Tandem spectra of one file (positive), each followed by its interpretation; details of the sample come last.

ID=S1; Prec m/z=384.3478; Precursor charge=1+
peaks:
{69.0701, 12}(C5H9+)  {80.9478, 6}  {81.0699, 17}(C6H9+)  {83.0855, 12}(C6H11+)  {95.0855, 16}(C7H11+)
{97.1011, 12}(C7H13+)  {105.0699, 100}(C8H9+)  {109.1012, 10}(C8H13+)  {122.0965, 83}(C8H12N+)  {338.3414, 29}(C22H44NO+ loss of CH2O2)
Call: Likely formula C23H45NO3 ([M+H]+, ion C23H46NO3+). (p = 0.97). RT 497 s.
Ranked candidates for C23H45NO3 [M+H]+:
- 23-amino-23-oxotricosanoic acid, NC(=O)CCCCCCCCCCCCCCCCCCCCCC(=O)O: 23%
- not listed: 77%

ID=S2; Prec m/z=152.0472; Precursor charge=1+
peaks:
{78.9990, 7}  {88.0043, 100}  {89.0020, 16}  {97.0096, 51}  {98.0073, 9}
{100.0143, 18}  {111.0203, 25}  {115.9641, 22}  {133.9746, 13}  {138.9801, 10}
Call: No annotation. RT 500 s.

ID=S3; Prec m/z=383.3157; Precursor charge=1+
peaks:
{57.0704, 100}(C4H9+)  {67.0546, 13}(C5H7+)  {71.0858, 23}(C5H11+)  {81.0701, 12}(C6H9+)  {83.0857, 11}(C6H11+)
{85.1013, 15}(C6H13+)  {95.0856, 31}(C7H11+)  {109.1012, 29}(C8H13+)  {127.1118, 37}(C8H15O+)  {383.3158, 33}(precursor)
Call: Tentative composition C23H43O4+. RT 510 s.

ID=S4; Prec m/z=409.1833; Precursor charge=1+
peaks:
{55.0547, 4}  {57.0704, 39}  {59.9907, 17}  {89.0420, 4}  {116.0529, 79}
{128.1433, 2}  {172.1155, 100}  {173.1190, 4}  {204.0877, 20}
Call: No annotation. RT 514 s.

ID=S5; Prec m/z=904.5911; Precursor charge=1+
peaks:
{67.0546, 57}(C5H7+)  {69.0703, 44}(C5H9+)  {81.0701, 79}(C6H9+)  {83.0856, 31}(C6H11+)  {93.0699, 23}(C7H9+)
{95.0856, 64}(C7H11+)  {97.1013, 23}(C7H13+)  {109.1012, 33}(C8H13+)  {220.0376, 40}(C7H11NO5P+)  {601.5191, 100}(C39H69O4+)
Call: Likely formula C47H86NO13P ([M+H]+, ion C47H87NO13P+). (p = 0.95). RT 518 s.
Ranked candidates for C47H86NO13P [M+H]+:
- CCCCCC=CCC=CCCCCCCCC(=O)OC(COC(=O)CCCCCCCC=CCCCCCCCC)COP(=O)(O)OCCNCC1(O)OCC(O)C(O)C1O (in silico): 21%
- CCCCCC=CCC=CCC=CCCCCCCC(=O)OC(COC(=O)CCCCCCCCCCCCCCC)COP(=O)(O)OCCNCC1(O)OCC(O)C(O)C1O: 6%
- not listed: 73%

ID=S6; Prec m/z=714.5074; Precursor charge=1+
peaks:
{57.0704, 31}(C4H9+)  {67.0546, 28}(C5H7+)  {71.0858, 27}(C5H11+)  {79.0544, 19}(C6H7+)  {81.0699, 38}(C6H9+)
{93.0699, 33}(C7H9+)  {95.0856, 42}(C7H11+)  {109.1011, 26}(C8H13+)  {121.1010, 19}(C9H13+)  {573.4890, 100}(C37H65O4+)
Call: The ion is C39H73NO8P+. (p = 1.00). RT 518 s.

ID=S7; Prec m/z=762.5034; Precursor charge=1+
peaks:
{67.0547, 7}(C5H7+)  {81.0700, 8}(C6H9+)  {95.0856, 13}(C7H11+)  {109.1016, 10}(C8H13+)  {120.9662, 80}
{164.0084, 79}(C2H8NNaO4P+)  {184.0734, 100}  {185.0766, 15}  {328.9474, 8}  {577.5314, 8}(C39H70NaO+)
Call: The ion is C41H74NNaO8P+. (p = 0.96). RT 518 s.

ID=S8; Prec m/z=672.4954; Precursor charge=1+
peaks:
{55.0548, 12}(C4H7+)  {67.0545, 23}(C5H7+)  {69.0703, 9}(C5H9+)  {81.0699, 28}(C6H9+)  {95.0854, 20}(C7H11+)
{121.1011, 8}(C9H13+)  {251.2372, 8}(C17H31O+)  {336.2293, 37}(C16H35NO4P+)  {337.2732, 100}(C21H37O3+)  {365.1063, 9}
Call: The ion is C37H71NO7P+. (p = 0.98). RT 518 s.

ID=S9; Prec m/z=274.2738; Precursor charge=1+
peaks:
{87.0440, 4}(C4H7O2+)  {88.0758, 11}(C4H10NO+)  {88.9032, 3}  {106.0862, 6}(C4H12NO2+)  {123.1314, 3}
{124.0869, 3}  {136.9685, 3}  {163.1477, 4}  {274.2737, 100}(precursor)
Call: The ion is C16H36NO2+. (p = 0.99). RT 525 s.
Ranked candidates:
- Palmitic acid, CCCCCCCCCCCCCCCC(=O)O as [M+NH4]+: 30%
- Lauryldiethanolamine, CCCCCCCCCCCCN(CCO)CCO as [M+H]+: 7%
- not listed: 63%

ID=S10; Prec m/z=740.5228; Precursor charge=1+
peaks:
{67.0545, 51}(C5H7+)  {69.0700, 27}(C5H9+)  {79.0544, 28}(C6H7+)  {81.0699, 66}(C6H9+)  {93.0698, 34}(C7H9+)
{95.0855, 72}(C7H11+)  {109.1011, 38}(C8H13+)  {121.1011, 30}(C9H13+)  {599.5037, 100}(C39H67O4+)  {600.5072, 28}
Call: PE 36:4, C41H74NO8P, [M+H]+; phosphatidylethanolamine by its class-specific fragments. RT 526 s.

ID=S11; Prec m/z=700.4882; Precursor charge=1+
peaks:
{57.0703, 10}(C4H9+)  {71.0856, 10}(C5H11+)  {86.0964, 38}(C5H12N+)  {95.0855, 6}(C7H11+)  {146.9817, 100}(C2H5NaO4P+)
{384.3265, 10}(C26H42NO+)  {401.3513, 5}  {495.4401, 6}  {517.4222, 21}(C31H58NaO4+)  {700.4824, 9}(precursor)
Call: [M+Na]+ of PC 28:0, C36H72NO8P. (p = 0.93). RT 529 s.

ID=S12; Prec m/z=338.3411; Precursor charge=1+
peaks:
{57.0703, 57}(C4H9+)  {69.0702, 79}(C5H9+)  {81.0700, 49}(C6H9+)  {83.0856, 86}(C6H11+)  {95.0855, 53}(C7H11+)
{97.1012, 79}(C7H13+)  {111.1168, 39}(C8H15+)  {135.1168, 39}(C10H15+)  {321.3149, 43}(C22H41O+ loss of NH3)  {338.3414, 100}(precursor)
Call: Lipid FA 22:1 amide (C22H43NO, [M+H]+), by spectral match. RT 537 s.

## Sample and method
Study organism: Homo sapiens
Instrument: Q Exactive
Preparation in this study: Thermo Q Exactive, C18 reversed-phase UHPLC, positive polarity data-dependent LC-MS/MS.
Product: Abbott Pro Sensitive
Material: baby formula
Method: C18 RP-UHPLC, positive mode, Q Exactive
Study: FOOD Project - Baby Formula
